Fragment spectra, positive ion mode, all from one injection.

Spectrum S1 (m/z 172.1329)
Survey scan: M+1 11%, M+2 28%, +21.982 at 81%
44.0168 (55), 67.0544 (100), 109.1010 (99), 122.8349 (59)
Ion formula C9H18NO2+; adduct and structure open. Estimated probability 0.99. It comes off at 3.9 min. CE 50.
Annotated peaks: 67.0544: C5H7+ (C4H11NO2 lost); 109.1010: C8H13+ (CH5NO2 lost)

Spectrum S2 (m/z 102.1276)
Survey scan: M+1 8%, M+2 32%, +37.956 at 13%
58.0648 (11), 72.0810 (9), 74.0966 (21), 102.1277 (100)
Ion C6H16N+, likely [M+H]+ of C6H15N; structure open. Likely class: Organonitrogen compounds. Estimated probability 0.92. It comes off at 3.9 min. CE 50.
Annotated peaks: 58.0648: C3H8N+ (C3H8 lost); 72.0810: C4H10N+ (C2H6 lost); 74.0966: C4H12N+ (C2H4 lost); 102.1277: precursor
Ranked candidates for C6H15N [M+H]+: 45% Triethylamine, CCN(CC)CC; 55% none of these

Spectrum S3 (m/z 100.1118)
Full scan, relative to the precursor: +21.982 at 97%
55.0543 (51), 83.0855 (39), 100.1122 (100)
Ion formula C6H14N+; adduct and structure open. Estimated probability 1.00. It comes off at 3.9 min. CE 50.
Annotated peaks: 55.0543: C4H7+ (C2H7N lost); 83.0855: C6H11+ (NH3 lost); 100.1122: precursor

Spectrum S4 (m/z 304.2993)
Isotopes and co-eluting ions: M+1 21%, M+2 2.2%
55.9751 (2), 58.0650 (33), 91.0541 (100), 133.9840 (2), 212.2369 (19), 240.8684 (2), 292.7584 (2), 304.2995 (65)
Ion formula C21H38N+; adduct and structure open. Likely class: Benzene and substituted derivatives. Estimated probability 1.00. It comes off at 3.9 min. CE 50.
Annotated peaks: 58.0650: C3H8N+; 91.0541: C7H7+; 212.2369: C14H30N+ (C7H8 lost); 304.2995: precursor

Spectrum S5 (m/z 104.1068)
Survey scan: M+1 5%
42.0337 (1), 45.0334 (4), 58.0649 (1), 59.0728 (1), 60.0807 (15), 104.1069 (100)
Best structure, with high confidence: Choline, C[N+](C)(C)CCO (C5H14NO, [M]+). Likely class: Organonitrogen compounds. Estimated probability 0.94. It comes off at 3.9 min. CE 50.
Annotated peaks: 42.0337: C2H4N+ (C3H10O lost); 45.0334: C2H5O+ (C3H9N lost); 58.0649: C3H8N+ dimethyliminium; 60.0807: C3H10N+ protonated trimethylamine; 104.1069: precursor
Ranked candidates for C5H14NO [M]+: 94% Choline, C[N+](C)(C)CCO; 6% none of these

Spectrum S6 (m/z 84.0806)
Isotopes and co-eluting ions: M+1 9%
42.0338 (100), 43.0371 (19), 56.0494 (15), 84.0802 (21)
Ion formula C5H10N+; adduct and structure open. May be an in-source fragment. Estimated probability 0.99. It comes off at 3.9 min. CE 50.
Annotated peaks: 42.0338: C2H4N+ (C3H6 lost); 56.0494: C3H6N+ (C2H4 lost); 84.0802: precursor

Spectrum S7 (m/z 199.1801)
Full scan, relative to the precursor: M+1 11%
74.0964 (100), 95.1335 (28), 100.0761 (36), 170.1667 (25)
Ion formula C11H23N2O+; adduct and structure open. Estimated probability 0.93. It comes off at 4.0 min. CE 50.
Annotated peaks: 74.0964: C4H12N+ (C7H11NO lost); 100.0761: C5H10NO+ (C6H13N lost)
Ranked candidates for C11H22N2O [M+H]+: 29% 3-cyclohexyl-1,1-diethylurea, CCN(CC)C(=O)NC1CCCCC1; 71% none of these

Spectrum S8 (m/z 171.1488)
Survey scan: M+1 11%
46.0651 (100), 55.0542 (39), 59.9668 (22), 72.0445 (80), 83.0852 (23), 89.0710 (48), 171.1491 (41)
Best structure, with high confidence: 3-Cyclohexyl-1,1-dimethylurea, CN(C)C(=O)NC1CCCCC1 (C9H18N2O, [M+H]+). Likely class: Organic carbonic acids and derivatives. Estimated probability 0.92. It comes off at 4.0 min. CE 50.
Annotated peaks: 46.0651: C2H8N+ (C7H11NO lost); 55.0542: C4H7+ (C5H12N2O lost); 72.0445: C3H6NO+ (C6H13N lost); 83.0852: C6H11+ (piece *C1CCCCC1); 89.0710: C3H9N2O+ (C6H10 lost); 171.1491: precursor
Ranked candidates for C9H18N2O [M+H]+: 92% 3-Cyclohexyl-1,1-dimethylurea, CN(C)C(=O)NC1CCCCC1; 8% none of these

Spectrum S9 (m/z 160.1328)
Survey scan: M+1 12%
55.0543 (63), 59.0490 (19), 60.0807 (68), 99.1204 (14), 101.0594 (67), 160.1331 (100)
Ion formula C8H18NO2+; adduct and structure open. Estimated probability 1.00. It comes off at 3.9 min. CE 50.
Annotated peaks: 55.0543: C4H7+ (C4H11NO2 lost); 59.0490: C3H7O+ (C5H11NO lost); 60.0807: C3H10N+ (C5H8O2 lost); 101.0594: C5H9O2+ (C3H9N lost); 160.1331: precursor

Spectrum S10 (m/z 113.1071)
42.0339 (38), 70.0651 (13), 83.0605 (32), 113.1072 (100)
Ion formula C6H13N2+; adduct and structure open. Estimated probability 1.00. It comes off at 3.9 min. CE 50.
Annotated peaks: 42.0339: C2H4N+ (C4H9N lost); 70.0651: C4H8N+ (C2H5N lost); 83.0605: C4H7N2+ (C2H6 lost); 113.1072: precursor

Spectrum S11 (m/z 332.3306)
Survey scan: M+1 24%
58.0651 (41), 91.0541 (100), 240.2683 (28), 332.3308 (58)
[M]+ of C23H42N: Benzyl-dimethyl-tetradecylammonium, CCCCCCCCCCCCCC[N+](C)(C)Cc1ccccc1, or an isomer much like it. Estimated probability 0.97. It comes off at 3.9 min. CE 50.
Annotated peaks: 58.0651: C3H8N+; 91.0541: C7H7+; 240.2683: C16H34N+ (C7H8 lost); 332.3308: precursor
Ranked candidates for C23H42N [M]+: 97% Benzyl-dimethyl-tetradecylammonium, CCCCCCCCCCCCCC[N+](C)(C)Cc1ccccc1; 3% none of these

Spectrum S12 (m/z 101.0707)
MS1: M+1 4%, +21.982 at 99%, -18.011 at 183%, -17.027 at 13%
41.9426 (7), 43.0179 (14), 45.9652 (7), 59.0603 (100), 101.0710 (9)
Ion formula C4H9N2O+; adduct and structure open. Estimated probability 0.99. It comes off at 3.9 min. CE 50.
Annotated peaks: 43.0179: C2H3O+ (C2H6N2 lost); 59.0603: C2H7N2+ (C2H2O lost); 101.0710: precursor

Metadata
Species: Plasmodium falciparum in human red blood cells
Instrument: Thermo Orbitrap Exploris 240
Time: 8 h
Health: infected
Strain: PfD7-GFP
Dose: 41 µM
Material: red blood cells
Sample: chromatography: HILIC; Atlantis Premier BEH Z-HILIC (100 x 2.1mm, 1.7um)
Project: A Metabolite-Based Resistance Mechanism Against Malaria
